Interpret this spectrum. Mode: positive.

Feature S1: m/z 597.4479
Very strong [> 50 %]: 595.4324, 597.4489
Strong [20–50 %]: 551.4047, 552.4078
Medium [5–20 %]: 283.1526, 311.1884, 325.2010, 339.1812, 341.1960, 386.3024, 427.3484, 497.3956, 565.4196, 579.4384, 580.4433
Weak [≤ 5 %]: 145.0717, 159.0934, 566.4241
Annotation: The ion is best explained as C33H61N2O7+. Eluted at 584 s.
Peaks:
325.2010: C18H29O5+
339.1812: C18H27O6+
341.1960: C18H29O6+
497.3956: C28H53N2O5+
551.4047: C31H55N2O6+ (C2H6O lost)
565.4196: C32H57N2O6+ (CH4O lost)
579.4384: C33H59N2O6+ (H2O lost)
580.4433: C33H60N2O6+•
597.4489: C33H61N2O7+ (precursor)

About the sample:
Organism or sample type: Sarcophyton trocheliophorum
Instrument: maXis
Run details: setting: Turtle Cove; latitude and longitude as deposited: 7.08 N, 134.26 E; method: C18 reverse phase, ESI positive, maXis; extract: dichloromethane-methanol (1:1); material: soft coral crude extract
Dataset: Sarcophyton coral samples from Palau
